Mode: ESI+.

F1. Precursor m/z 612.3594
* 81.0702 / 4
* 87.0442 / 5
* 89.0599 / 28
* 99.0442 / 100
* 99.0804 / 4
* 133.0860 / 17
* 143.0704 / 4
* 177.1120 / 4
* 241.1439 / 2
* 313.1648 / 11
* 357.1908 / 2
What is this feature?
Likely formula C28H50O13 ([M+NH4]+, ion C28H54NO13+). Likely class: Carboxylic acids and derivatives. tR 8.5 min.
Assigned peaks: 81.0702 = C6H9+; 87.0442 = C4H7O2+; 89.0599 = C4H9O2+; 99.0442 = C5H7O2+; 99.0804 = C6H11O+; 133.0860 = C6H13O3+; 177.1120 = C8H17O4+; 313.1648 = C16H25O6+

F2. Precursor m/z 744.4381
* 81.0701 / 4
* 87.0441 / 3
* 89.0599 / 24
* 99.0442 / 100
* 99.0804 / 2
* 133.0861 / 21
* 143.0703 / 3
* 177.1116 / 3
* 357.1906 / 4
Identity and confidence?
Likely formula C34H62O16 ([M+NH4]+, ion C34H66NO16+). tR 8.6 min.
Assigned peaks: 89.0599 = C4H9O2+; 99.0442 = C5H7O2+; 133.0861 = C6H13O3+; 357.1906 = C18H29O7+

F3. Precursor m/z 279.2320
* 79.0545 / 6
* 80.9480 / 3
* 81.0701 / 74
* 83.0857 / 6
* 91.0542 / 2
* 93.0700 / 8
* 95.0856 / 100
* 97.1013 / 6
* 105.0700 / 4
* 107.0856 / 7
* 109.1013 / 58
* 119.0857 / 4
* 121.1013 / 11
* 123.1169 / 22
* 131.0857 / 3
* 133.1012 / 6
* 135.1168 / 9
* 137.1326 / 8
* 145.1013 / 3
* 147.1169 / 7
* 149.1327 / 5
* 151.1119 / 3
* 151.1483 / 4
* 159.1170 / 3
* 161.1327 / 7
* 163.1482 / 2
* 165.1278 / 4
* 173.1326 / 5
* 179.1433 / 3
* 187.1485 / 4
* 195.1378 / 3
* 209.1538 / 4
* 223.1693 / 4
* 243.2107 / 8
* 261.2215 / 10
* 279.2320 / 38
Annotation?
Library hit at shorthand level: FA 18:3 | C18H30O2 | [M+H]+. tR 8.7 min.
Assigned peaks: 79.0545 = C6H7+; 81.0701 = C6H9+; 83.0857 = C6H11+; 91.0542 = C7H7+; 93.0700 = C7H9+; 95.0856 = C7H11+; 97.1013 = C7H13+; 105.0700 = C8H9+; 107.0856 = C8H11+; 109.1013 = C8H13+; 119.0857 = C9H11+; 121.1013 = C9H13+; 123.1169 = C9H15+; 131.0857 = C10H11+; 133.1012 = C10H13+; 135.1168 = C10H15+; 137.1326 = C10H17+; 145.1013 = C11H13+; 147.1169 = C11H15+; 149.1327 = C11H17+; 151.1483 = C11H19+; 161.1327 = C12H17+; 163.1482 = C12H19+; 195.1378 = C12H19O2+; 209.1538 = C13H21O2+; 223.1693 = C14H23O2+; 243.2107 = C18H27+; 261.2215 = C18H29O+; 279.2320 = C18H31O2+ (precursor)

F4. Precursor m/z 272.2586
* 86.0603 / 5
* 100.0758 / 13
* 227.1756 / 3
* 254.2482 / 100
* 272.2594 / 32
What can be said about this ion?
Likely formula C16H33NO2 ([M+H]+, ion C16H34NO2+). tR 8.8 min.
Possible structures for C16H33NO2 [M+H]+ (probability): CCCCCCCCCCCCN1CCOC(O)C1 (in silico), p=11%; other, p=89%
Assigned peaks: 86.0603 = C4H8NO+; 100.0758 = C5H10NO+; 254.2482 = C16H32NO+; 272.2594 = C16H34NO2+ (precursor)

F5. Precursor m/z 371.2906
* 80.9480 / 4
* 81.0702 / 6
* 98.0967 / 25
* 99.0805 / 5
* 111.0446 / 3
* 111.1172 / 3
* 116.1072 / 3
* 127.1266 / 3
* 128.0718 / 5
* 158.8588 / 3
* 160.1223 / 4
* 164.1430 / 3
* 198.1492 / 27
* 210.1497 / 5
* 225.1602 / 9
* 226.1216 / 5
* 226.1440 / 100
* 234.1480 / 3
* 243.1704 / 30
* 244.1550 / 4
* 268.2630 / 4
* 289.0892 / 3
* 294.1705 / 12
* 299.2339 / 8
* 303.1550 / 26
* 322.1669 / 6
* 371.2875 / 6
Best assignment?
The ion is C20H39N2O4+. tR 8.8 min.
Assigned peaks: 81.0702 = C6H9+; 98.0967 = C6H12N+; 99.0805 = C6H11O+; 198.1492 = C11H20NO2+; 210.1497 = C12H20NO2+; 225.1602 = C12H21N2O2+; 226.1440 = C12H20NO3+; 243.1704 = C12H23N2O3+; 299.2339 = C16H31N2O3+; 371.2875 = C20H39N2O4+ (precursor)

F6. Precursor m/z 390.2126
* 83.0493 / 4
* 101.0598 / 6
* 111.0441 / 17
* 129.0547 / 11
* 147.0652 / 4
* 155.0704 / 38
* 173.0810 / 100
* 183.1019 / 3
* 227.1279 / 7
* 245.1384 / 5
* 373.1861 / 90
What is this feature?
Likely formula C18H28O8 ([M+NH4]+, ion C18H32NO8+). tR 8.8 min.
Possible structures for C18H28O8 [M+NH4]+ (probability): O=C1CCCCC(=O)OCCOC(=O)CCCCC(=O)OCCCCO1 (in silico), p=11%; other, p=89%
Assigned peaks: 83.0493 = C5H7O+; 101.0598 = C5H9O2+; 111.0441 = C6H7O2+; 129.0547 = C6H9O3+; 155.0704 = C8H11O3+; 173.0810 = C8H13O4+; 227.1279 = C12H19O4+; 245.1384 = C12H21O5+; 373.1861 = C18H29O8+

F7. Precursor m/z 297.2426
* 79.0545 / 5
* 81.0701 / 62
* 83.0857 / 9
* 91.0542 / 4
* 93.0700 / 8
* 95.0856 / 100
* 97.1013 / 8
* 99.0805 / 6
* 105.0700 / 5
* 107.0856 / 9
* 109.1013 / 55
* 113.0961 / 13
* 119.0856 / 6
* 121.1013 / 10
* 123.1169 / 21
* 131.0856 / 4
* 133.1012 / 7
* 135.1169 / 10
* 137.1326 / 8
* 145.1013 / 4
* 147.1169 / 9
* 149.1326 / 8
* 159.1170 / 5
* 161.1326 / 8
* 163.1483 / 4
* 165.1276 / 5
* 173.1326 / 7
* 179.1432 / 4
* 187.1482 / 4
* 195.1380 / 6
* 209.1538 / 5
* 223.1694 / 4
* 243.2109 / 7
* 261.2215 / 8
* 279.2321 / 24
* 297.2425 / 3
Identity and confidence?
The ion is C18H33O3+. tR 8.9 min.
Assigned peaks: 79.0545 = C6H7+; 81.0701 = C6H9+; 83.0857 = C6H11+; 93.0700 = C7H9+; 95.0856 = C7H11+; 97.1013 = C7H13+; 99.0805 = C6H11O+; 105.0700 = C8H9+; 107.0856 = C8H11+; 109.1013 = C8H13+; 113.0961 = C7H13O+; 119.0856 = C9H11+; 121.1013 = C9H13+; 123.1169 = C9H15+; 131.0856 = C10H11+; 133.1012 = C10H13+; 135.1169 = C10H15+; 137.1326 = C10H17+; 147.1169 = C11H15+; 149.1326 = C11H17+; 159.1170 = C12H15+; 161.1326 = C12H17+; 165.1276 = C11H17O+; 179.1432 = C12H19O+; 195.1380 = C12H19O2+; 209.1538 = C13H21O2+; 223.1694 = C14H23O2+; 243.2109 = C18H27+; 261.2215 = C18H29O+; 279.2321 = C18H31O2+; 297.2425 = C18H33O3+ (precursor)

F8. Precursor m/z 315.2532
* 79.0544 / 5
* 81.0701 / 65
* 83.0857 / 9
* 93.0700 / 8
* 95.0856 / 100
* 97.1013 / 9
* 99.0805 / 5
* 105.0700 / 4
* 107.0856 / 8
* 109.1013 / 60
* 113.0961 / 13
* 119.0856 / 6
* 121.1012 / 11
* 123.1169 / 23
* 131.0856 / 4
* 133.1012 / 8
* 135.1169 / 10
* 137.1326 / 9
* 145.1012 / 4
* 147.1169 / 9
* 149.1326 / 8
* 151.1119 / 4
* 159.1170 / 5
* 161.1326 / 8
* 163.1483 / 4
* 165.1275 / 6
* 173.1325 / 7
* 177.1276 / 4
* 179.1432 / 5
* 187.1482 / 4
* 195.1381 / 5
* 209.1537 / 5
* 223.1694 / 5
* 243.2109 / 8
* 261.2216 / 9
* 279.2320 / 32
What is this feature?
Likely formula C18H34O4 ([M+H]+, ion C18H35O4+). tR 8.9 min.
Possible structures for C18H34O4 [M+H]+ (probability): 18-hydroxy-(9,10)-epoxy-octadecanoate, O=C(O)CCCCCCCC1OC1CCCCCCCCO, p=10%; other, p=90%
Assigned peaks: 79.0544 = C6H7+; 81.0701 = C6H9+; 83.0857 = C6H11+; 93.0700 = C7H9+; 95.0856 = C7H11+; 97.1013 = C7H13+; 99.0805 = C6H11O+; 105.0700 = C8H9+; 107.0856 = C8H11+; 109.1013 = C8H13+; 113.0961 = C7H13O+; 119.0856 = C9H11+; 121.1012 = C9H13+; 123.1169 = C9H15+; 133.1012 = C10H13+; 135.1169 = C10H15+; 137.1326 = C10H17+; 147.1169 = C11H15+; 149.1326 = C11H17+; 159.1170 = C12H15+; 161.1326 = C12H17+; 165.1275 = C11H17O+; 173.1325 = C13H17+; 243.2109 = C18H27+; 261.2216 = C18H29O+; 279.2320 = C18H31O2+

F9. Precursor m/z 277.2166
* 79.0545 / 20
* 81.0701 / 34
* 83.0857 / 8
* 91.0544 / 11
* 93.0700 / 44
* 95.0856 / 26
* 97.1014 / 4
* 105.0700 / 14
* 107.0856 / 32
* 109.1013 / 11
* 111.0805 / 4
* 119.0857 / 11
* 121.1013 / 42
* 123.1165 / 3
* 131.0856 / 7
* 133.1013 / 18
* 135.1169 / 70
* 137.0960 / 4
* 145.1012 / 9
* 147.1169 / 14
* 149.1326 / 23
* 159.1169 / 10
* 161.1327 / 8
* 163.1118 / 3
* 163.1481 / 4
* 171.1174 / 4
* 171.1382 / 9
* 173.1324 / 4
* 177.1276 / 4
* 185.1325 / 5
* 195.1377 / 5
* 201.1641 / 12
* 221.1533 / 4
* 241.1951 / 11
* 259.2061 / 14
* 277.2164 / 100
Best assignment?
The ion is C18H29O2+. tR 9.0 min.
Assigned peaks: 79.0545 = C6H7+; 81.0701 = C6H9+; 83.0857 = C6H11+; 91.0544 = C7H7+; 93.0700 = C7H9+; 95.0856 = C7H11+; 97.1014 = C7H13+; 105.0700 = C8H9+; 107.0856 = C8H11+; 109.1013 = C8H13+; 111.0805 = C7H11O+; 119.0857 = C9H11+; 121.1013 = C9H13+; 123.1165 = C9H15+; 131.0856 = C10H11+; 133.1013 = C10H13+; 135.1169 = C10H15+; 137.0960 = C9H13O+; 145.1012 = C11H13+; 147.1169 = C11H15+; 149.1326 = C11H17+; 159.1169 = C12H15+; 161.1327 = C12H17+; 163.1118 = C11H15O+; 163.1481 = C12H19+; 171.1382 = C10H19O2+; 173.1324 = C13H17+; 177.1276 = C12H17O+; 195.1377 = C12H19O2+; 201.1641 = C15H21+; 221.1533 = C14H21O2+; 241.1951 = C18H25+; 259.2061 = C18H27O+; 277.2164 = C18H29O2+ (precursor)

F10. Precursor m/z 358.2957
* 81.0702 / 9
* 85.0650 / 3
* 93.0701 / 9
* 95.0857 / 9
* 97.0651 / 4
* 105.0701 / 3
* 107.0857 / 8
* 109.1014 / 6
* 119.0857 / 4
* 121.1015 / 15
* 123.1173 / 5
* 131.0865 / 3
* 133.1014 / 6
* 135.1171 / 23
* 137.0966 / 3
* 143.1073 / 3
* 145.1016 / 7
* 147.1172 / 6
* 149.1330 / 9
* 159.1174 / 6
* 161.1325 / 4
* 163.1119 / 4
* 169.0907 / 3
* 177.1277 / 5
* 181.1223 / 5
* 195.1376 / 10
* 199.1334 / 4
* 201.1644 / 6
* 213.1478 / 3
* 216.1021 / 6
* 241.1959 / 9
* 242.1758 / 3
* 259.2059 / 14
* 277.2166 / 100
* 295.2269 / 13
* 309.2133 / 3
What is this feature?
Tentative composition C20H40NO4+. tR 9.0 min.
Assigned peaks: 81.0702 = C6H9+; 93.0701 = C7H9+; 95.0857 = C7H11+; 107.0857 = C8H11+; 109.1014 = C8H13+; 119.0857 = C9H11+; 121.1015 = C9H13+; 123.1173 = C9H15+; 133.1014 = C10H13+; 135.1171 = C10H15+; 145.1016 = C11H13+; 147.1172 = C11H15+; 149.1330 = C11H17+; 159.1174 = C12H15+; 177.1277 = C12H17O+; 181.1223 = C11H17O2+; 195.1376 = C12H19O2+; 241.1959 = C18H25+; 259.2059 = C18H27O+; 277.2166 = C18H29O2+; 295.2269 = C18H31O3+

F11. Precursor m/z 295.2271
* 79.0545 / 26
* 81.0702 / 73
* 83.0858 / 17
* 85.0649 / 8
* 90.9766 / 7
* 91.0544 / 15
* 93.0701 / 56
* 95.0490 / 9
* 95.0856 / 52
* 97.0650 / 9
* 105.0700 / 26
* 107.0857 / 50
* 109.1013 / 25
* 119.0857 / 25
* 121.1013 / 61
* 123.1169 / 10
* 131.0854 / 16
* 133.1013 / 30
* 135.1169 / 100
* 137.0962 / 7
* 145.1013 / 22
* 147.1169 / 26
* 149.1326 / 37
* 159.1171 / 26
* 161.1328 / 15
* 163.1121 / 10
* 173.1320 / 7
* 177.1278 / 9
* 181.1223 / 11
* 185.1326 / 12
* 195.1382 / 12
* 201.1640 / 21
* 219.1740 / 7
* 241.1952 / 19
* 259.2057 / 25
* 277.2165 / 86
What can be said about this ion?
The ion is C18H31O3+. tR 9.0 min.
Assigned peaks: 79.0545 = C6H7+; 81.0702 = C6H9+; 83.0858 = C6H11+; 85.0649 = C5H9O+; 91.0544 = C7H7+; 93.0701 = C7H9+; 95.0490 = C6H7O+; 95.0856 = C7H11+; 97.0650 = C6H9O+; 105.0700 = C8H9+; 107.0857 = C8H11+; 109.1013 = C8H13+; 119.0857 = C9H11+; 121.1013 = C9H13+; 123.1169 = C9H15+; 131.0854 = C10H11+; 133.1013 = C10H13+; 135.1169 = C10H15+; 137.0962 = C9H13O+; 145.1013 = C11H13+; 147.1169 = C11H15+; 149.1326 = C11H17+; 159.1171 = C12H15+; 161.1328 = C12H17+; 163.1121 = C11H15O+; 177.1278 = C12H17O+; 181.1223 = C11H17O2+; 195.1382 = C12H19O2+; 201.1640 = C15H21+; 219.1740 = C15H23O+; 241.1952 = C18H25+; 259.2057 = C18H27O+; 277.2165 = C18H29O2+

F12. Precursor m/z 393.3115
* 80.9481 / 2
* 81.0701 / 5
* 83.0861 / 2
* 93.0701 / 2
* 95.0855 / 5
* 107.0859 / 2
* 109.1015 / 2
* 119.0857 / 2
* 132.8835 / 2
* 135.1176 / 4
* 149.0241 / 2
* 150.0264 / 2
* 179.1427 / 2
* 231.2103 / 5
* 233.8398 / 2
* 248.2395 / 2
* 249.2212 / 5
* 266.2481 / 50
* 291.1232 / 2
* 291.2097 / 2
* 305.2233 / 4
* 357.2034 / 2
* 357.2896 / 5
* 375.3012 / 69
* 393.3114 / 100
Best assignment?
The ion is C23H41N2O3+. tR 9.0 min.
Assigned peaks: 81.0701 = C6H9+; 95.0855 = C7H11+; 135.1176 = C10H15+; 231.2103 = C17H27+; 249.2212 = C17H29O+; 266.2481 = C17H32NO+; 305.2233 = C18H29N2O2+; 357.2896 = C23H37N2O+; 375.3012 = C23H39N2O2+; 393.3114 = C23H41N2O3+ (precursor)

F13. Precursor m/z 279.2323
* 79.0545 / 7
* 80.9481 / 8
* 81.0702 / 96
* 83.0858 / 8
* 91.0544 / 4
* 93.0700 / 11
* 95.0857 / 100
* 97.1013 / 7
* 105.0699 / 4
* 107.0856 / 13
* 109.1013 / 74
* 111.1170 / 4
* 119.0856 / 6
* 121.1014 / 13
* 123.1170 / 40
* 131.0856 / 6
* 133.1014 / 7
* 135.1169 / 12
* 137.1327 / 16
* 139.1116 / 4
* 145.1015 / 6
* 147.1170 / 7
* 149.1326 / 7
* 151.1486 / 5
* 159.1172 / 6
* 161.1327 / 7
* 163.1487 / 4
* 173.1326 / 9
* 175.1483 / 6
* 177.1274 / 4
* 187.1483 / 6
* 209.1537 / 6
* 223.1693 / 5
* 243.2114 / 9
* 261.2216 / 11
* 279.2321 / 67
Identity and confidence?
[M+H]+ of FA 18:3, C18H30O2; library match, given at the level the spectrum supports. The chain is known only by its carbons and double bonds. tR 9.0 min.
Assigned peaks: 79.0545 = C6H7+; 81.0702 = C6H9+; 83.0858 = C6H11+; 91.0544 = C7H7+; 93.0700 = C7H9+; 95.0857 = C7H11+; 97.1013 = C7H13+; 105.0699 = C8H9+; 107.0856 = C8H11+; 109.1013 = C8H13+; 119.0856 = C9H11+; 121.1014 = C9H13+; 123.1170 = C9H15+; 131.0856 = C10H11+; 133.1014 = C10H13+; 135.1169 = C10H15+; 137.1327 = C10H17+; 145.1015 = C11H13+; 147.1170 = C11H15+; 149.1326 = C11H17+; 151.1486 = C11H19+; 161.1327 = C12H17+; 163.1487 = C12H19+; 177.1274 = C12H17O+; 209.1537 = C13H21O2+; 223.1693 = C14H23O2+; 243.2114 = C18H27+; 261.2216 = C18H29O+; 279.2321 = C18H31O2+ (precursor)

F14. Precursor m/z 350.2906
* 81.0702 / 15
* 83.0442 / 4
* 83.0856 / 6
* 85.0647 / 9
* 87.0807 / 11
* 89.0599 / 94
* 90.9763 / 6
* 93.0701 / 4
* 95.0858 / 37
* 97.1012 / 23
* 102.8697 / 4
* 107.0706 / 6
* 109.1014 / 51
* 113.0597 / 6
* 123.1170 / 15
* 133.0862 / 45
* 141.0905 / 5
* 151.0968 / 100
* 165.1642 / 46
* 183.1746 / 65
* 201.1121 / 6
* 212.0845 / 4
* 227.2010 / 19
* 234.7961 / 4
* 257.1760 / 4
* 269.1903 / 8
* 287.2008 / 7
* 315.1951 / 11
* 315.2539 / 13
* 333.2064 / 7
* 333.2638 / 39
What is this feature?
Likely formula C18H36O5 ([M+NH4]+, ion C18H40NO5+). tR 9.3 min.
Assigned peaks: 81.0702 = C6H9+; 83.0856 = C6H11+; 85.0647 = C5H9O+; 87.0807 = C5H11O+; 95.0858 = C7H11+; 97.1012 = C7H13+; 107.0706 = C4H11O3+; 109.1014 = C8H13+; 113.0597 = C6H9O2+; 123.1170 = C9H15+; 141.0905 = C8H13O2+; 151.0968 = C6H15O4+; 165.1642 = C12H21+; 183.1746 = C12H23O+; 315.2539 = C18H35O4+; 333.2638 = C18H37O5+

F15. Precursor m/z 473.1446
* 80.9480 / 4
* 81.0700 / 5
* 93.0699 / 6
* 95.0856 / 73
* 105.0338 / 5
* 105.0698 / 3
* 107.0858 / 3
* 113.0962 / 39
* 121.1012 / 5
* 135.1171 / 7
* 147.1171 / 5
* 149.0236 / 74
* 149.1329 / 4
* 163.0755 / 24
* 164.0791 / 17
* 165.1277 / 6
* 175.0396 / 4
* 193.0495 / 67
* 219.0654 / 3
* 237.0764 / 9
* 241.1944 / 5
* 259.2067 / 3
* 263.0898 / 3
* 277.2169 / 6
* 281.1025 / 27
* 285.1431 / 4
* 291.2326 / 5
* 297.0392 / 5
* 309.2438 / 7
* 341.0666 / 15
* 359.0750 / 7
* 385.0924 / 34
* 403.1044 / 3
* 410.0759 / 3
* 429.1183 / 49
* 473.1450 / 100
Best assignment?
Likely formula C24H24O10 ([M+H]+, ion C24H25O10+). tR 9.3 min.
Possible structures for C24H24O10 [M+H]+ (probability): O=C1OCCOCCOC(=O)c2ccc(cc2)C(=O)OCCOCCOC(=O)c2ccc1cc2, p=7%; O=C1OCCOCCOC(=O)c2ccccc2C(=O)OCCOCCOC(=O)c2ccccc21, p=6%; other, p=87%
Assigned peaks: 81.0700 = C6H9+; 93.0699 = C7H9+; 95.0856 = C7H11+; 105.0338 = C7H5O+; 113.0962 = C7H13O+; 121.1012 = C9H13+; 135.1171 = C10H15+; 147.1171 = C11H15+; 149.0236 = C8H5O3+; 149.1329 = C11H17+; 163.0755 = C10H11O2+; 165.1277 = C11H17O+; 175.0396 = C10H7O3+; 193.0495 = C10H9O4+; 237.0764 = C12H13O5+; 281.1025 = C14H17O6+; 297.0392 = C16H9O6+; 341.0666 = C18H13O7+; 385.0924 = C20H17O8+; 403.1044 = C20H19O9+; 429.1183 = C22H21O9+; 473.1450 = C24H25O10+ (precursor)

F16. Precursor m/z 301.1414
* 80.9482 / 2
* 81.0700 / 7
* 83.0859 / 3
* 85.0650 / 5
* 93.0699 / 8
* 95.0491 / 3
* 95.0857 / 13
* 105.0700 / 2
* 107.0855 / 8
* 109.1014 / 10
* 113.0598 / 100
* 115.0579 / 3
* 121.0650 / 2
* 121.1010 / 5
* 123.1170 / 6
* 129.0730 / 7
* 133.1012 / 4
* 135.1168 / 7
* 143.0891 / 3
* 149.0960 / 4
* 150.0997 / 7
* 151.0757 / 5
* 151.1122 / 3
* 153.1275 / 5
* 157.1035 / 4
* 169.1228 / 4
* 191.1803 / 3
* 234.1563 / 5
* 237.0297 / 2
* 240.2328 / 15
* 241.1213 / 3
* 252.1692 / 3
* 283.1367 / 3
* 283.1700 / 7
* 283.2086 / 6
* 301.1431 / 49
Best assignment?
Likely formula C16H22O4 ([M+Na]+, ion C16H22NaO4+). tR 9.3 min.
Assigned peaks: 81.0700 = C6H9+; 85.0650 = C5H9O+; 93.0699 = C7H9+; 95.0857 = C7H11+; 107.0855 = C8H11+; 109.1014 = C8H13+; 113.0598 = C6H9O2+; 121.1010 = C9H13+; 123.1170 = C9H15+; 133.1012 = C10H13+; 135.1168 = C10H15+; 151.0757 = C9H11O2+; 153.1275 = C10H17O+; 301.1431 = C16H22NaO4+ (precursor)

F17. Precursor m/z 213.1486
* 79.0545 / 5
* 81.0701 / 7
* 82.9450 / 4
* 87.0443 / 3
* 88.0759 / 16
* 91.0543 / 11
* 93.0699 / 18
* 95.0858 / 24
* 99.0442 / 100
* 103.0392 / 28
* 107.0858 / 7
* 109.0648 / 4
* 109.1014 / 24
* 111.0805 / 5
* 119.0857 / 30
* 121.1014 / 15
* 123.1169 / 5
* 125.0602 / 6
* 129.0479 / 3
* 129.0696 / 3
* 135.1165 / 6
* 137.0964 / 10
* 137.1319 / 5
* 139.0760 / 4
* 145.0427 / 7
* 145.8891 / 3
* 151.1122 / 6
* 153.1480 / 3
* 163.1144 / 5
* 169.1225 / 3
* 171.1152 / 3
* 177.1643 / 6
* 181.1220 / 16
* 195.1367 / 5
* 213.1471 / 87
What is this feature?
Unknown. tR 9.4 min.

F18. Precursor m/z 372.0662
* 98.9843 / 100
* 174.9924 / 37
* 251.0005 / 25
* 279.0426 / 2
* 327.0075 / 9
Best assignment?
Unassigned. tR 9.5 min.

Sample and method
Source given for the study: environmental samples
Mass spectrometer: Q Exactive
Material: reef water dissolved organic matter
Setting: coral reef
Dataset: Moorea2021 Diel PearlJam Recharge
